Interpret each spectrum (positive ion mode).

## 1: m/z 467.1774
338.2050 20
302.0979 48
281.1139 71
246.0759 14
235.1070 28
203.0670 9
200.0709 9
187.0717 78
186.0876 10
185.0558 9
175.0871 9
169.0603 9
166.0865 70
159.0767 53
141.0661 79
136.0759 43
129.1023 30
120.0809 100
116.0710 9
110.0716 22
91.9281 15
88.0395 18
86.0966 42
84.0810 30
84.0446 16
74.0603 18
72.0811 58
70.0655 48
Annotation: Likely formula C20H26N4O9 ([M+H]+, ion C20H27N4O9+). Estimated probability 0.99. RT 2.4 min.
Ranked candidates for C20H26N4O9 [M+H]+: CC(N)C(=O)NC(CC(=O)O)C(=O)NC(CC(=O)O)C(=O)NC(Cc1ccccc1)C(=O)O (in silico) 0.19; something else 0.81
Assigned peaks: 70.0655 = C4H8N+; 72.0811 = C4H10N+; 74.0603 = C3H8NO+; 84.0446 = C4H6NO+; 84.0810 = C5H10N+; 86.0966 = C5H12N+; 88.0395 = C3H6NO2+; 110.0716 = C5H8N3+; 116.0710 = C5H10NO2+; 120.0809 = C8H10N+; 136.0759 = C8H10NO+; 141.0661 = C6H9N2O2+; 159.0767 = C6H11N2O3+; 166.0865 = C9H12NO2+; 169.0603 = C7H9N2O3+; 175.0871 = C10H11N2O+; 185.0558 = C7H9N2O4+; 186.0876 = C7H12N3O3+; 187.0717 = C7H11N2O4+; 200.0709 = C12H10NO2+; 203.0670 = C7H11N2O5+; 246.0759 = C13H12NO4+; 281.1139 = C13H17N2O5+; 302.0979 = C11H16N3O7+

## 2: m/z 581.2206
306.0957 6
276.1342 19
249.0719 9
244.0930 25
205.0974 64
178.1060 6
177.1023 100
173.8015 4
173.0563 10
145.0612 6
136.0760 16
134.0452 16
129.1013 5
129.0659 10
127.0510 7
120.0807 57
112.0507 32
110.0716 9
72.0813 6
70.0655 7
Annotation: The ion is C24H33N6O11+. Class: Carboxylic acids and derivatives. Estimated probability 0.99. RT 2.2 min.
Assigned peaks: 70.0655 = C4H8N+; 72.0813 = C4H10N+; 110.0716 = C5H8N3+; 112.0507 = C4H6N3O+; 120.0807 = C8H10N+; 127.0510 = C5H7N2O2+; 129.0659 = C5H9N2O2+; 134.0452 = C4H8NO4+; 136.0760 = C8H10NO+; 145.0612 = C5H9N2O3+; 177.1023 = C10H13N2O+; 205.0974 = C11H13N2O2+; 244.0930 = C9H14N3O5+; 249.0719 = C8H13N2O7+; 276.1342 = C14H18N3O3+

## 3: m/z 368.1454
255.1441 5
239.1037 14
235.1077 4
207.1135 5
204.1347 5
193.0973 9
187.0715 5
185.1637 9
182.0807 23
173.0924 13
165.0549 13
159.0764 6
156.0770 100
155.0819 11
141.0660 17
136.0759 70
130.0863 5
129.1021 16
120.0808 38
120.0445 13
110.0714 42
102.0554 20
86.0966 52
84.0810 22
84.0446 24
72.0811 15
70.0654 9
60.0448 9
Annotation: Likely formula C16H21N3O7 ([M+H]+, ion C16H22N3O7+). Estimated probability 0.96. RT 0.9 min.
Assigned peaks: 60.0448 = C2H6NO+; 70.0654 = C4H8N+; 72.0811 = C4H10N+; 84.0446 = C4H6NO+; 84.0810 = C5H10N+; 86.0966 = C5H12N+; 102.0554 = C4H8NO2+; 110.0714 = C5H8N3+; 120.0445 = C7H6NO+; 120.0808 = C8H10N+; 130.0863 = C6H12NO2+; 136.0759 = C8H10NO+; 141.0660 = C6H9N2O2+; 155.0819 = C7H11N2O2+; 156.0770 = C6H10N3O2+; 159.0764 = C6H11N2O3+; 165.0549 = C9H9O3+; 173.0924 = C7H13N2O3+; 182.0807 = C9H12NO3+; 187.0715 = C7H11N2O4+; 193.0973 = C10H13N2O2+; 204.1347 = C8H18N3O3+; 207.1135 = C11H15N2O2+; 235.1077 = C12H15N2O3+; 239.1037 = C11H15N2O4+

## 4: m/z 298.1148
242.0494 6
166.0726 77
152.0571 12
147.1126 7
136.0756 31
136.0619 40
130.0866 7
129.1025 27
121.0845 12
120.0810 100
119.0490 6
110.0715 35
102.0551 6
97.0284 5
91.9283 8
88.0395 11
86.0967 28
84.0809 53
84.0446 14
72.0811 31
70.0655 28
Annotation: Best ion formula, uncertain: C11H16N5O5+. Estimated probability 0.80. RT 0.8 min.
Assigned peaks: 70.0655 = C4H8N+; 72.0811 = C4H10N+; 84.0446 = C4H6NO+; 84.0809 = C5H10N+; 86.0967 = C5H12N+; 88.0395 = C3H6NO2+; 97.0284 = C5H5O2+; 102.0551 = C4H8NO2+; 110.0715 = C5H8N3+; 119.0490 = C8H7O+; 120.0810 = C8H10N+; 130.0866 = C6H12NO2+; 136.0619 = C5H6N5+; 136.0756 = C8H10NO+; 152.0571 = C5H6N5O+; 166.0726 = C6H8N5O+

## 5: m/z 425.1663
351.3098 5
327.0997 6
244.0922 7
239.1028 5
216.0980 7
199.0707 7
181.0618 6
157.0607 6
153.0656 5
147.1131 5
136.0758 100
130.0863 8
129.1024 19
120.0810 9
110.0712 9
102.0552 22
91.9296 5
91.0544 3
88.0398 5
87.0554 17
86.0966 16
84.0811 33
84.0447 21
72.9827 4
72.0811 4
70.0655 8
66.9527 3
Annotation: Likely formula C18H24N4O8 ([M+H]+, ion C18H25N4O8+). Estimated probability 0.95. RT 0.7 min.
Ranked candidates for C18H24N4O8 [M+H]+: Asn-Glu-Tyr, NC(=O)CC(N)C(=O)NC(CCC(=O)O)C(=O)NC(Cc1ccc(O)cc1)C(=O)O 0.50; something else 0.50
Assigned peaks: 70.0655 = C4H8N+; 72.0811 = C4H10N+; 84.0447 = C4H6NO+; 84.0811 = C5H10N+; 86.0966 = C5H12N+; 87.0554 = C3H7N2O+; 88.0398 = C3H6NO2+; 102.0552 = C4H8NO2+; 110.0712 = C5H8N3+; 120.0810 = C8H10N+; 130.0863 = C6H12NO2+; 136.0758 = C8H10NO+; 147.1131 = C6H15N2O2+; 153.0656 = C7H9N2O2+; 157.0607 = C6H9N2O3+; 181.0618 = C8H9N2O3+; 199.0707 = C8H11N2O4+; 216.0980 = C8H14N3O4+; 239.1028 = C11H15N2O4+; 244.0922 = C9H14N3O5+

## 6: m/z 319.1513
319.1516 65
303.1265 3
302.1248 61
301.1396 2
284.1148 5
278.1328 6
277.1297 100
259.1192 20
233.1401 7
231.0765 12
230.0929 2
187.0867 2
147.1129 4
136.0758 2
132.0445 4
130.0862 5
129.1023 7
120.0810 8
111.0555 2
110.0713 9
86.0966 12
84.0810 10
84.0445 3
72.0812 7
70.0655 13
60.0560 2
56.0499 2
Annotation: Formula C14H18N6O3 ([M+H]+), rings plus double bonds: 9. No structure assigned. RT 2.6 min.
Assigned peaks: 70.0655 = C4H8N+; 72.0812 = C4H10N+; 84.0810 = C5H10N+; 86.0966 = C5H12N+; 110.0713 = C5H8N3+; 120.0810 = C8H10N+; 130.0862 = C6H12NO2+; 132.0445 = C8H6NO+; 231.0765 = C12H11N2O3+; 233.1401 = C12H17N4O+; 259.1192 = C13H15N4O2+; 277.1297 = C13H17N4O3+; 284.1148 = C14H14N5O2+; 302.1248 = C14H16N5O3+; 319.1516 = C14H19N6O3+ (precursor)

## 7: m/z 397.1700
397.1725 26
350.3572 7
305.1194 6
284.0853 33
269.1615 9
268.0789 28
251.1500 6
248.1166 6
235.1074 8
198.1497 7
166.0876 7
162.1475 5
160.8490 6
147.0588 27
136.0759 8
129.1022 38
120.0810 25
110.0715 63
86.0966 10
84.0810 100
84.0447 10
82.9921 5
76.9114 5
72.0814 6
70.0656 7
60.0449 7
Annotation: Likely formula C15H26N4O7 ([M+Na]+, ion C15H26N4NaO7+). This ion alone may not settle the call. Estimated probability 0.92. RT 1.6 min.
Assigned peaks: 60.0449 = C2H6NO+; 70.0656 = C4H8N+; 72.0814 = C4H10N+; 84.0447 = C4H6NO+; 84.0810 = C5H10N+; 86.0966 = C5H12N+; 110.0715 = C5H8N3+; 120.0810 = C8H10N+; 136.0759 = C8H10NO+; 198.1497 = C11H20NO2+; 235.1074 = C12H15N2O3+; 268.0789 = C10H15NNaO6+; 269.1615 = C12H21N4O3+; 284.0853 = C9H15N3NaO6+; 397.1725 = C15H26N4NaO7+ (precursor)

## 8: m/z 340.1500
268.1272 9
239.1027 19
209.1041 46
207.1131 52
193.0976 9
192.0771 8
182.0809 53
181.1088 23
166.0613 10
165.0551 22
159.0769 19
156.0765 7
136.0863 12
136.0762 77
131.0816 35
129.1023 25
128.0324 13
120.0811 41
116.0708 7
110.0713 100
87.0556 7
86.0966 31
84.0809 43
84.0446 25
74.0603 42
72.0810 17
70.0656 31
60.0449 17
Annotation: Likely formula C15H21N3O6 ([M+H]+, ion C15H22N3O6+). Estimated probability 0.96. RT 0.9 min.
Assigned peaks: 60.0449 = C2H6NO+; 70.0656 = C4H8N+; 72.0810 = C4H10N+; 74.0603 = C3H8NO+; 84.0446 = C4H6NO+; 84.0809 = C5H10N+; 86.0966 = C5H12N+; 87.0556 = C3H7N2O+; 110.0713 = C5H8N3+; 116.0708 = C5H10NO2+; 120.0811 = C8H10N+; 131.0816 = C5H11N2O2+; 136.0762 = C8H10NO+; 136.0863 = C7H10N3+; 156.0765 = C6H10N3O2+; 159.0769 = C6H11N2O3+; 165.0551 = C9H9O3+; 182.0809 = C9H12NO3+; 192.0771 = C9H10N3O2+; 193.0976 = C10H13N2O2+; 207.1131 = C11H15N2O2+; 209.1041 = C11H15NO3+•; 239.1027 = C11H15N2O4+

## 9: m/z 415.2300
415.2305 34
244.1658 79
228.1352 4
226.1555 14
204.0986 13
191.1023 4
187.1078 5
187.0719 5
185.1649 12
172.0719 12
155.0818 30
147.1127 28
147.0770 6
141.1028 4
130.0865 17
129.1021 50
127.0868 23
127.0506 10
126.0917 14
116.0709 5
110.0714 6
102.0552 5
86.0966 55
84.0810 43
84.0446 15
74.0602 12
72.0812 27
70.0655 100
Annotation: Likely formula C17H30N6O6 ([M+H]+, ion C17H31N6O6+). Class: Polypeptides. Estimated probability 0.93. RT 2.0 min.
Ranked candidates for C17H30N6O6 [M+H]+: NCCCCC(NC(=O)C1CCCN1C(=O)C(CC(N)=O)NC(=O)CN)C(=O)O (in silico) 0.11; something else 0.89
Assigned peaks: 70.0655 = C4H8N+; 72.0812 = C4H10N+; 74.0602 = C3H8NO+; 84.0446 = C4H6NO+; 84.0810 = C5H10N+; 86.0966 = C5H12N+; 102.0552 = C4H8NO2+; 110.0714 = C5H8N3+; 116.0709 = C5H10NO2+; 126.0917 = C7H12NO+; 127.0506 = C5H7N2O2+; 127.0868 = C6H11N2O+; 130.0865 = C6H12NO2+; 141.1028 = C7H13N2O+; 147.0770 = C5H11N2O3+; 147.1127 = C6H15N2O2+; 155.0818 = C7H11N2O2+; 172.0719 = C6H10N3O3+; 185.1649 = C10H21N2O+; 187.1078 = C8H15N2O3+; 191.1023 = C7H15N2O4+; 204.0986 = C7H14N3O4+; 226.1555 = C11H20N3O2+; 244.1658 = C11H22N3O3+; 415.2305 = C17H31N6O6+ (precursor)

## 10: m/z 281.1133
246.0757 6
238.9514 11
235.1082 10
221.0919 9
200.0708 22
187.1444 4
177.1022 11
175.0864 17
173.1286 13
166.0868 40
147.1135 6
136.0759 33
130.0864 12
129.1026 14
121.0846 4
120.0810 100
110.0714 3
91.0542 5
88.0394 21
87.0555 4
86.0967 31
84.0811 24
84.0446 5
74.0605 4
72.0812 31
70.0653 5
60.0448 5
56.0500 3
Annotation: The ion is C13H17N2O5+. Estimated probability 1.00. RT 1.5 min.
Assigned peaks: 60.0448 = C2H6NO+; 70.0653 = C4H8N+; 72.0812 = C4H10N+; 84.0446 = C4H6NO+; 84.0811 = C5H10N+; 86.0967 = C5H12N+; 87.0555 = C3H7N2O+; 88.0394 = C3H6NO2+; 91.0542 = C7H7+; 120.0810 = C8H10N+; 130.0864 = C6H12NO2+; 136.0759 = C8H10NO+; 166.0868 = C9H12NO2+; 175.0864 = C10H11N2O+; 177.1022 = C10H13N2O+; 200.0708 = C12H10NO2+; 221.0919 = C11H13N2O3+; 235.1082 = C12H15N2O3+; 246.0757 = C13H12NO4+

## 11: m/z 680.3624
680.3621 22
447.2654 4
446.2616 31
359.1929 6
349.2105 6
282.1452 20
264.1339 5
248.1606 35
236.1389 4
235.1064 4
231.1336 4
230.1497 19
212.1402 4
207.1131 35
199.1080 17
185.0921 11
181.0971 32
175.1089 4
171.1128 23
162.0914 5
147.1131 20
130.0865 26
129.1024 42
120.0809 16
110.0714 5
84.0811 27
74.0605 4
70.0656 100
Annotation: Likely formula C31H49N7O10 ([M+H]+, ion C31H50N7O10+). Class: Polypeptides. Estimated probability 0.96. RT 2.5 min.
Ranked candidates for C31H49N7O10 [M+H]+: CC(O)C(NC(=O)C(NC(=O)C1CCCN1C(=O)C(Cc1ccccc1)NC(=O)C(N)CO)C(C)O)C(=O)NC(CCCCN)C(=O)O (in silico) 0.19; something else 0.81
Assigned peaks: 70.0656 = C4H8N+; 74.0605 = C3H8NO+; 84.0811 = C5H10N+; 110.0714 = C5H8N3+; 120.0809 = C8H10N+; 130.0865 = C6H12NO2+; 147.1131 = C6H15N2O2+; 162.0914 = C10H12NO+; 171.1128 = C8H15N2O2+; 175.1089 = C7H15N2O3+; 181.0971 = C9H13N2O2+; 185.0921 = C8H13N2O3+; 199.1080 = C9H15N2O3+; 207.1131 = C11H15N2O2+; 230.1497 = C10H20N3O3+; 231.1336 = C10H19N2O4+; 248.1606 = C10H22N3O4+; 264.1339 = C13H18N3O3+; 282.1452 = C13H20N3O4+; 446.2616 = C19H36N5O7+; 680.3621 = C31H50N7O10+ (precursor)

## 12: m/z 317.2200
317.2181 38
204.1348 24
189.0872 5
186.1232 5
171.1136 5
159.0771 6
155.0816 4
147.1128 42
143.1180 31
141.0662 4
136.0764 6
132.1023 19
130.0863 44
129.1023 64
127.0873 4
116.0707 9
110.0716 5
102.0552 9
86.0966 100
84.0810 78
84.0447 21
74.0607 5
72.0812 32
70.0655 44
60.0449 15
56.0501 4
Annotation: Likely formula C14H28N4O4 ([M+H]+, ion C14H29N4O4+). Class: Polypeptides. Estimated probability 0.98. RT 1.9 min.
Assigned peaks: 56.0501 = C3H6N+; 60.0449 = C2H6NO+; 70.0655 = C4H8N+; 72.0812 = C4H10N+; 74.0607 = C3H8NO+; 84.0447 = C4H6NO+; 84.0810 = C5H10N+; 86.0966 = C5H12N+; 102.0552 = C4H8NO2+; 110.0716 = C5H8N3+; 116.0707 = C5H10NO2+; 130.0863 = C6H12NO2+; 132.1023 = C6H14NO2+; 136.0764 = C8H10NO+; 141.0662 = C6H9N2O2+; 143.1180 = C7H15N2O+; 147.1128 = C6H15N2O2+; 155.0816 = C7H11N2O2+; 159.0771 = C6H11N2O3+; 171.1136 = C8H15N2O2+; 186.1232 = C8H16N3O2+; 189.0872 = C7H13N2O4+; 204.1348 = C8H18N3O3+; 317.2181 = C14H29N4O4+ (precursor)

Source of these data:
Species: Mus musculus
Mass spectrometer: Q Exactive
Method: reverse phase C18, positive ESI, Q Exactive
Material: caecum
Extract: methanol-water (1:1)
Dataset: ABX 3D Mouse Plates 1-16
Keywords: 3DMouse
MassIVE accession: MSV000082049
